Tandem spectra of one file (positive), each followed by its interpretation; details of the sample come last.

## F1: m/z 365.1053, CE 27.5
up to 15%: 97.0290 [C5H5O2+] / 101.0089 / 119.0194 / 137.0191 / 137.0289 / 144.0271 / 145.0346 / 152.0245 / 157.0346 [C3H9O7+] / 158.0248 / 179.0301 / 182.0354 / 188.0347 / 194.0353 / 197.0299 [C5H9O8+ (loss of C7H13NaO3)] / 212.0459 / 215.0405 [C5H11O9+ (loss of C7H11NaO2)] / 221.0511 / 225.0439 / 239.0609 / 254.0567 / 263.0608 [C6H15O11+ (loss of C6H7Na)] / 284.0669. 15 to 50%: 131.0193 / 143.0192 [C2H7O7+] / 155.0193 [C3H7O7+] / 161.0297 / 173.0297 [C3H9O8+ (loss of C9H13NaO3)] / 185.0271 / 185.0433 [C6H10NaO5+ (loss of C6H12O6)] / 224.0454 / 233.0503 [C5H13O10+ (loss of C7H9NaO)] / 245.0501 [C6H13O10+ (loss of C6H9NaO)] / 275.0608 [C7H15O11+ (loss of C5H7Na)] / 305.0710. over 50%: 203.0539 [C6H12NaO6+ (loss of C6H10O5)].
Annotation: The ion is C12H22NaO11+. Estimated probability 0.99.

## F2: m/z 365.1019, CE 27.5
up to 15%: 194.0731 / 205.0648 [C15H9O+ (loss of C6H8O5)] / 222.0674 / 233.0596 [C16H9O2+ (loss of C5H8O4)] / 235.0753 [C16H11O2+ (loss of C5H6O4)] / 237.0912 [C16H13O2+ (loss of C5H4O4)] / 249.0550 [C16H9O3+ (loss of C5H8O3)] / 251.0338 / 251.0694 / 261.0547 [C17H9O3+ (loss of C4H8O3)] / 262.0623 / 263.0705 [C17H11O3+ (loss of C4H6O3)] / 265.0507 / 275.0701 / 277.0840 / 278.0575 / 279.0650 [C17H11O4+ (loss of C4H6O2)] / 291.0652 [C18H11O4+ (loss of C3H6O2)] / 292.0724 / 294.0518 / 294.0866 / 305.0803 / 307.0598 [C18H11O5+ (loss of C3H6O)] / 308.0676 / 321.0759 [C19H13O5+ (loss of C2H4O)] / 322.0831 [C19H14O5+•] / 324.0960 / 333.0760 [C20H13O5+ (loss of CH4O)] / 337.1074 [C20H17O5+ (loss of CO)] / 347.0909 / 350.0776. 15 to 50%: 250.0624 [C16H10O3+•] / 265.0859 [C17H13O3+ (loss of C4H4O3)] / 293.0804 [C18H13O4+ (loss of C3H4O2)] / 365.1017 [C21H17O6+ (precursor)]. over 50%: 323.0912 [C19H15O5+ (loss of C2H2O)].
Annotation: The ion is C21H17O6+. Estimated probability 0.98.

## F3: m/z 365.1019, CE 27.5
up to 15%: 221.0596 [C15H9O2+ (loss of C6H8O4)] / 235.0750 [C16H11O2+ (loss of C5H6O4)] / 249.0549 [C16H9O3+ (loss of C5H8O3)] / 250.0623 / 251.0699 [C16H11O3+ (loss of C5H6O3)] / 263.0701 [C17H11O3+ (loss of C4H6O3)] / 264.0777 [C17H12O3+•] / 265.0855 [C17H13O3+ (loss of C4H4O3)] / 275.0700 [C18H11O3+ (loss of C3H6O3)] / 276.0777 / 277.0492 [C17H9O4+ (loss of C4H8O2)] / 279.0647 [C17H11O4+ (loss of C4H6O2)] / 289.0504 / 290.0569 / 291.0653 [C18H11O4+ (loss of C3H6O2)] / 293.0792 / 303.0648 [C19H11O4+ (loss of C2H6O2)] / 304.0727 [C19H12O4+•] / 305.0803 / 307.0597 [C18H11O5+ (loss of C3H6O)] / 317.0443 / 320.0312 / 321.0747 / 323.0909 [C19H15O5+ (loss of C2H2O)] / 332.0679 [C20H12O5+•] / 337.1068 [C20H17O5+ (loss of CO)]. 15 to 50%: 292.0727 [C18H12O4+•] / 307.0961 [C19H15O4+ (loss of C2H2O2)] / 318.0522 [C19H10O5+•] / 319.0597 [C19H11O5+ (loss of C2H6O)] / 333.0755 [C20H13O5+ (loss of CH4O)] / 335.0541 / 335.0909 / 350.0781 [C20H14O6+•]. over 50%: 334.0831 [C20H14O5+•] / 365.1018 [C21H17O6+ (precursor)].
Annotation: The ion is C21H17O6+. Estimated probability 0.98.

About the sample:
Species named by the depositors: Schisandra chinensis
Instrument: Q Exactive
Title: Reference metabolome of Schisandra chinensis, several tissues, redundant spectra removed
